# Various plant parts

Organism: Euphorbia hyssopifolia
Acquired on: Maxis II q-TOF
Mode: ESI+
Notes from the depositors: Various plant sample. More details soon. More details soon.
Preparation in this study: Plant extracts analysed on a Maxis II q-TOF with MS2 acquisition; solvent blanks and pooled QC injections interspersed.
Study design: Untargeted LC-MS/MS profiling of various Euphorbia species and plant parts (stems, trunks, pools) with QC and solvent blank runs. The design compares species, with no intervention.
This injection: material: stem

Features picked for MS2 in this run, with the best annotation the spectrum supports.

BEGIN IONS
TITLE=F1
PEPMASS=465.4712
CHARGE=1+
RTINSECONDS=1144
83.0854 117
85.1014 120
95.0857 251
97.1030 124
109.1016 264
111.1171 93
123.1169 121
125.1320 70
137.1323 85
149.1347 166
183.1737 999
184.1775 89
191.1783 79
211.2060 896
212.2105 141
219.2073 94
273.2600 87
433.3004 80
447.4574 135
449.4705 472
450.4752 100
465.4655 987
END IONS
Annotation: Ion formula C31H61O2+; adduct and structure open. Estimated probability 0.94.
Peak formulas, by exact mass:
  465.4655 = C31H61O2+ (precursor)
  447.4574 = C31H59O+ loss of H2O
  211.2060 = C14H27O+
  191.1783 = C14H23+
  183.1737 = C12H23O+
  137.1323 = C10H17+
  125.1320 = C9H17+
  111.1171 = C8H15+
  109.1016 = C8H13+
  97.1030 = C7H13+
  95.0857 = C7H11+
  85.1014 = C6H13+
  83.0854 = C6H11+

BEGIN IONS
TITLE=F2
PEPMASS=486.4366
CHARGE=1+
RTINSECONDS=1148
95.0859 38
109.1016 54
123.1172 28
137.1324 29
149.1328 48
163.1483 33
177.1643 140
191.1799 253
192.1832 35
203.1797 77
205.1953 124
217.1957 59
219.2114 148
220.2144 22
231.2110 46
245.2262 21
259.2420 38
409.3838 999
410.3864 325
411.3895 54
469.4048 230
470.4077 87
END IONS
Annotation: Ion C32H56NO2+, likely [M+NH4]+ of C32H52O2; structure open. Estimated probability 0.94.
Structure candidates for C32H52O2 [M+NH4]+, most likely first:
  lupeol acetate, C=C(C)C1CCC2(C)CCC3(C)C(CCC4C5(C)CCC(OC(C)=O)C(C)(C)C5CCC43C)C12: 19%
  taraxasterol acetate, C=C1CCC2(C)CCC3(C)C(CCC4C5(C)CCC(OC(C)=O)C(C)(C)C5CCC43C)C2C1C: 12%
  Germanicol acetate, CC(=O)OC1CCC2(C)C(CCC3(C)C2CCC2C4=CC(C)(C)CCC4(C)CCC23C)C1(C)C: 9%
  other: 60%
Peak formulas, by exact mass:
  469.4048 = C32H53O2+ loss of NH3
  409.3838 = C30H49+ loss of C2H7NO2
  231.2110 = C17H27+
  219.2114 = C16H27+
  217.1957 = C16H25+
  205.1953 = C15H25+
  203.1797 = C15H23+
  191.1799 = C14H23+
  177.1643 = C13H21+
  109.1016 = C8H13+

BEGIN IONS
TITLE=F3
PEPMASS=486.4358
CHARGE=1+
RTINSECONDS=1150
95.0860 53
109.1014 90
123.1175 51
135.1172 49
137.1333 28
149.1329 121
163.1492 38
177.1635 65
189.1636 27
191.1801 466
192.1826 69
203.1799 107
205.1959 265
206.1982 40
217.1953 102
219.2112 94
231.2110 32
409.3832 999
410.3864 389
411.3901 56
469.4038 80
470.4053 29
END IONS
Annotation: Ion C32H56NO2+, likely [M+NH4]+ of C32H52O2; structure open. Estimated probability 0.93.
Structure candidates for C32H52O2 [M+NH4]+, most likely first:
  lupeol acetate, C=C(C)C1CCC2(C)CCC3(C)C(CCC4C5(C)CCC(OC(C)=O)C(C)(C)C5CCC43C)C12: 19%
  taraxasterol acetate, C=C1CCC2(C)CCC3(C)C(CCC4C5(C)CCC(OC(C)=O)C(C)(C)C5CCC43C)C2C1C: 12%
  Germanicol acetate, CC(=O)OC1CCC2(C)C(CCC3(C)C2CCC2C4=CC(C)(C)CCC4(C)CCC23C)C1(C)C: 9%
  other: 60%
Peak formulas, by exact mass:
  469.4038 = C32H53O2+ loss of NH3
  409.3832 = C30H49+ loss of C2H7NO2
  219.2112 = C16H27+
  217.1953 = C16H25+
  205.1959 = C15H25+
  203.1799 = C15H23+
  191.1801 = C14H23+
  177.1635 = C13H21+
  135.1172 = C10H15+
  109.1014 = C8H13+
  95.0860 = C7H11+

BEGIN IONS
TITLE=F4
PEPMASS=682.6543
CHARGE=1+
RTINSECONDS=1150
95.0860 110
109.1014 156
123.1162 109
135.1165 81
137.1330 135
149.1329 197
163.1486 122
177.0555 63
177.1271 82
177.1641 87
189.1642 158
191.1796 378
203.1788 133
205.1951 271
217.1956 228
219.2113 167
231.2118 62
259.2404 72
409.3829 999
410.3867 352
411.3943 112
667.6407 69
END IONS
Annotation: Ion C46H84NO2+, likely [M+NH4]+ of C46H80O2; structure open. Estimated probability 0.93.
Peak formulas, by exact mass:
  411.3943 = C30H51+
  409.3829 = C30H49+
  259.2404 = C19H31+
  231.2118 = C17H27+
  219.2113 = C16H27+
  217.1956 = C16H25+
  205.1951 = C15H25+
  203.1788 = C15H23+
  191.1796 = C14H23+
  189.1642 = C14H21+
  177.1641 = C13H21+
  177.1271 = C12H17O+
  163.1486 = C12H19+
  137.1330 = C10H17+
  135.1165 = C10H15+
  109.1014 = C8H13+
  95.0860 = C7H11+

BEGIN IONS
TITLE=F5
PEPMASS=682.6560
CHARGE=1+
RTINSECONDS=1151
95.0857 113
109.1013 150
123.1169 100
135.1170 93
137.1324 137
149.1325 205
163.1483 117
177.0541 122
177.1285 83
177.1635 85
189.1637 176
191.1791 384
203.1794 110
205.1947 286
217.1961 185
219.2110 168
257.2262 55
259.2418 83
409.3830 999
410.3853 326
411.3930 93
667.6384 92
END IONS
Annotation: Ion C46H84NO2+, likely [M+NH4]+ of C46H80O2; structure open. Estimated probability 0.93.
Peak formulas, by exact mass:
  409.3830 = C30H49+
  259.2418 = C19H31+
  257.2262 = C19H29+
  219.2110 = C16H27+
  217.1961 = C16H25+
  205.1947 = C15H25+
  203.1794 = C15H23+
  191.1791 = C14H23+
  189.1637 = C14H21+
  177.1635 = C13H21+
  177.1285 = C12H17O+
  163.1483 = C12H19+
  137.1324 = C10H17+
  135.1170 = C10H15+
  109.1013 = C8H13+
  95.0857 = C7H11+

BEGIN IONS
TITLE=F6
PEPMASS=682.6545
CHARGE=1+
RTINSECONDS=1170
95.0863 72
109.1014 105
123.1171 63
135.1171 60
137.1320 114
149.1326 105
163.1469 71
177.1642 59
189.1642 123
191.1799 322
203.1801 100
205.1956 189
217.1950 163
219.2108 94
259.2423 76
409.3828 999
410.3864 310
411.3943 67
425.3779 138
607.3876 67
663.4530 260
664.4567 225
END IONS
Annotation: Ion C46H84NO2+, likely [M+NH4]+ of C46H80O2; structure open. Estimated probability 0.91.
Peak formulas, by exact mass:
  425.3779 = C30H49O+
  411.3943 = C30H51+
  409.3828 = C30H49+
  259.2423 = C19H31+
  219.2108 = C16H27+
  217.1950 = C16H25+
  205.1956 = C15H25+
  203.1801 = C15H23+
  191.1799 = C14H23+
  189.1642 = C14H21+
  177.1642 = C13H21+
  163.1469 = C12H19+
  137.1320 = C10H17+
  135.1171 = C10H15+
  109.1014 = C8H13+
  95.0863 = C7H11+

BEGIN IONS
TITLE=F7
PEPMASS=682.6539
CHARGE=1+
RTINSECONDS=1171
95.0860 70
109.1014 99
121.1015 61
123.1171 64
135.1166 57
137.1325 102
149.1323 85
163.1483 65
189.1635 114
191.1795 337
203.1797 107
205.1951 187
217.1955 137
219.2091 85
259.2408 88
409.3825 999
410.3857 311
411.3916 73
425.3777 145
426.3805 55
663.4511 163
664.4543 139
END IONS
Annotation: Ion C46H84NO2+, likely [M+NH4]+ of C46H80O2; structure open. Estimated probability 0.92.
Peak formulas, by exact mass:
  425.3777 = C30H49O+
  409.3825 = C30H49+
  259.2408 = C19H31+
  219.2091 = C16H27+
  217.1955 = C16H25+
  205.1951 = C15H25+
  203.1797 = C15H23+
  191.1795 = C14H23+
  189.1635 = C14H21+
  163.1483 = C12H19+
  137.1325 = C10H17+
  135.1166 = C10H15+
  109.1014 = C8H13+
  95.0860 = C7H11+

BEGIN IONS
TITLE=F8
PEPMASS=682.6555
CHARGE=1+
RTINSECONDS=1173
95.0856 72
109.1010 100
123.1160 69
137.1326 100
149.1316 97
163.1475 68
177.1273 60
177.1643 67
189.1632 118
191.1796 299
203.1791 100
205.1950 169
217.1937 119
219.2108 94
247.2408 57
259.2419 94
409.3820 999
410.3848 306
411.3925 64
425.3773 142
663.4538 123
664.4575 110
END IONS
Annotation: Ion C46H84NO2+, likely [M+NH4]+ of C46H80O2; structure open. Estimated probability 0.92.
Peak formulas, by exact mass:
  425.3773 = C30H49O+
  409.3820 = C30H49+
  259.2419 = C19H31+
  247.2408 = C18H31+
  219.2108 = C16H27+
  217.1937 = C16H25+
  205.1950 = C15H25+
  203.1791 = C15H23+
  191.1796 = C14H23+
  189.1632 = C14H21+
  177.1643 = C13H21+
  177.1273 = C12H17O+
  163.1475 = C12H19+
  137.1326 = C10H17+
  109.1010 = C8H13+
  95.0856 = C7H11+

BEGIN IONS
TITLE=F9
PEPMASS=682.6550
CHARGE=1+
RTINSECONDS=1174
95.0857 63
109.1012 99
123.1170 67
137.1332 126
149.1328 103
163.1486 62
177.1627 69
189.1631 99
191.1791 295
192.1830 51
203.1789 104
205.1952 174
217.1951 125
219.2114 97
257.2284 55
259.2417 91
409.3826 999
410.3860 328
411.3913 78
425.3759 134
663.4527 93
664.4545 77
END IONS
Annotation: Ion C46H84NO2+, likely [M+NH4]+ of C46H80O2; structure open. Estimated probability 0.93.
Peak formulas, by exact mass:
  425.3759 = C30H49O+
  409.3826 = C30H49+
  259.2417 = C19H31+
  257.2284 = C19H29+
  219.2114 = C16H27+
  217.1951 = C16H25+
  205.1952 = C15H25+
  203.1789 = C15H23+
  191.1791 = C14H23+
  189.1631 = C14H21+
  177.1627 = C13H21+
  163.1486 = C12H19+
  137.1332 = C10H17+
  109.1012 = C8H13+
  95.0857 = C7H11+

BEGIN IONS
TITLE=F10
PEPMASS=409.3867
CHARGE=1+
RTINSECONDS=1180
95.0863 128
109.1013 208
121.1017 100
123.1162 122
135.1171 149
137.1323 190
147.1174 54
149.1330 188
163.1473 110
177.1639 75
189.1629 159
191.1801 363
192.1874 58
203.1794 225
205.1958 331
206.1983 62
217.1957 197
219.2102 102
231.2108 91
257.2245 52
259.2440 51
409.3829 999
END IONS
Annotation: Ion formula probably C30H49+. May be an in-source fragment. Estimated probability 0.89.
Peak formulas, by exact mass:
  409.3829 = C30H49+ (precursor)
  259.2440 = C19H31+
  257.2245 = C19H29+
  231.2108 = C17H27+
  219.2102 = C16H27+
  217.1957 = C16H25+
  205.1958 = C15H25+
  203.1794 = C15H23+
  191.1801 = C14H23+
  189.1629 = C14H21+
  177.1639 = C13H21+
  163.1473 = C12H19+
  137.1323 = C10H17+
  135.1171 = C10H15+
  109.1013 = C8H13+
  95.0863 = C7H11+

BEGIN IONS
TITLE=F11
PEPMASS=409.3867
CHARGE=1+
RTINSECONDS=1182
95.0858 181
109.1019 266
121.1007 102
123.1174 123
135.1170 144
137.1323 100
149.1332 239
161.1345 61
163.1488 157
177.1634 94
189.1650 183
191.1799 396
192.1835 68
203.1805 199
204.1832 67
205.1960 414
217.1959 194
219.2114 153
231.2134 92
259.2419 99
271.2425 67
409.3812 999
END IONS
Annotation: Ion formula probably C30H49+. May be an in-source fragment. Estimated probability 0.81.
Peak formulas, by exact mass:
  409.3812 = C30H49+ (precursor)
  271.2425 = C20H31+
  259.2419 = C19H31+
  231.2134 = C17H27+
  219.2114 = C16H27+
  217.1959 = C16H25+
  205.1960 = C15H25+
  203.1805 = C15H23+
  191.1799 = C14H23+
  189.1650 = C14H21+
  177.1634 = C13H21+
  163.1488 = C12H19+
  137.1323 = C10H17+
  135.1170 = C10H15+
  109.1019 = C8H13+
  95.0858 = C7H11+

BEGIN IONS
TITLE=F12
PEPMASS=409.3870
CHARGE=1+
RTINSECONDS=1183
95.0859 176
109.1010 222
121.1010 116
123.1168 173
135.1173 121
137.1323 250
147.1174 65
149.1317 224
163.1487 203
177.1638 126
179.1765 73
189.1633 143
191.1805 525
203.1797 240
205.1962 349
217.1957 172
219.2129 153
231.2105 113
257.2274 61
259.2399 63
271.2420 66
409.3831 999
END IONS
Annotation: Ion formula probably C30H49+. May be an in-source fragment. Estimated probability 0.87.
Peak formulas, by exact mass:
  409.3831 = C30H49+ (precursor)
  271.2420 = C20H31+
  259.2399 = C19H31+
  257.2274 = C19H29+
  231.2105 = C17H27+
  219.2129 = C16H27+
  217.1957 = C16H25+
  205.1962 = C15H25+
  203.1797 = C15H23+
  191.1805 = C14H23+
  189.1633 = C14H21+
  177.1638 = C13H21+
  163.1487 = C12H19+
  137.1323 = C10H17+
  135.1173 = C10H15+
  109.1010 = C8H13+
  95.0859 = C7H11+

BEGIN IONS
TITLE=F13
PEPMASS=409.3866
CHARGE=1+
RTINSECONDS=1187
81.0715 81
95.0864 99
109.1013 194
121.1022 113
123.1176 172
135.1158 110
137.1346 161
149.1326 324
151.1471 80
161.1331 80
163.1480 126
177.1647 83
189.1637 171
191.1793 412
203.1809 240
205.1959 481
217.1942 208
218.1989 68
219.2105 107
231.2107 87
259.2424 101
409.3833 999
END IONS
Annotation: Ion formula probably C30H49+. May be an in-source fragment. Estimated probability 0.89.
Peak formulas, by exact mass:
  409.3833 = C30H49+ (precursor)
  259.2424 = C19H31+
  231.2107 = C17H27+
  219.2105 = C16H27+
  217.1942 = C16H25+
  205.1959 = C15H25+
  203.1809 = C15H23+
  191.1793 = C14H23+
  189.1637 = C14H21+
  177.1647 = C13H21+
  163.1480 = C12H19+
  161.1331 = C12H17+
  151.1471 = C11H19+
  135.1158 = C10H15+
  109.1013 = C8H13+
  95.0864 = C7H11+
  81.0715 = C6H9+

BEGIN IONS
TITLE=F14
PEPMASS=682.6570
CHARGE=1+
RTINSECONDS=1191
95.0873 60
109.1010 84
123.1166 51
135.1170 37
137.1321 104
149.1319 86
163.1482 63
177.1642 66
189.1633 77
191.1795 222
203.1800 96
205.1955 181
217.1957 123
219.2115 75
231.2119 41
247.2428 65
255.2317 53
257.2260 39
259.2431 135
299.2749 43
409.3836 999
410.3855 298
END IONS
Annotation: Ion C46H84NO2+, likely [M+NH4]+ of C46H80O2; structure open. Estimated probability 0.94.
Peak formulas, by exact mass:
  409.3836 = C30H49+
  299.2749 = C22H35+
  259.2431 = C19H31+
  255.2317 = C16H31O2+
  247.2428 = C18H31+
  231.2119 = C17H27+
  219.2115 = C16H27+
  217.1957 = C16H25+
  205.1955 = C15H25+
  203.1800 = C15H23+
  191.1795 = C14H23+
  189.1633 = C14H21+
  177.1642 = C13H21+
  163.1482 = C12H19+
  137.1321 = C10H17+
  109.1010 = C8H13+
  95.0873 = C7H11+

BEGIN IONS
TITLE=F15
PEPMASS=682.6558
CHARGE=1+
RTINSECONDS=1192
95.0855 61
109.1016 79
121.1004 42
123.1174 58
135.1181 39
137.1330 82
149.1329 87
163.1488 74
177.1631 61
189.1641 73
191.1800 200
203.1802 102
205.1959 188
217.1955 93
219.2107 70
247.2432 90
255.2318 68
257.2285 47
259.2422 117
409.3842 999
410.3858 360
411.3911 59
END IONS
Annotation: Ion C46H84NO2+, likely [M+NH4]+ of C46H80O2; structure open. Estimated probability 0.93.
Peak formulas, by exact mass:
  409.3842 = C30H49+
  259.2422 = C19H31+
  257.2285 = C19H29+
  255.2318 = C16H31O2+
  247.2432 = C18H31+
  219.2107 = C16H27+
  217.1955 = C16H25+
  205.1959 = C15H25+
  203.1802 = C15H23+
  191.1800 = C14H23+
  189.1641 = C14H21+
  177.1631 = C13H21+
  163.1488 = C12H19+
  137.1330 = C10H17+
  109.1016 = C8H13+
  95.0855 = C7H11+

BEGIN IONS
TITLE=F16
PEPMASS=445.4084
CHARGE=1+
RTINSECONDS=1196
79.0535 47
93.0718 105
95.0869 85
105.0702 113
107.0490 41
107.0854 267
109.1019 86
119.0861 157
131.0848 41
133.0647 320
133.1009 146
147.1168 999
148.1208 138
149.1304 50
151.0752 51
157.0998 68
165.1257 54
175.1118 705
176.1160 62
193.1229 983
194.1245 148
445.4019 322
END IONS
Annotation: Ion formula C30H53O2+; adduct and structure open. Estimated probability 0.98.
Peak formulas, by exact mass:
  445.4019 = C30H53O2+ (precursor)
  193.1229 = C12H17O2+
  175.1118 = C12H15O+
  165.1257 = C11H17O+
  157.0998 = C12H13+
  151.0752 = C9H11O2+
  133.1009 = C10H13+
  133.0647 = C9H9O+
  131.0848 = C10H11+
  119.0861 = C9H11+
  109.1019 = C8H13+
  107.0854 = C8H11+
  107.0490 = C7H7O+
  105.0702 = C8H9+
  95.0869 = C7H11+
  93.0718 = C7H9+
  79.0535 = C6H7+
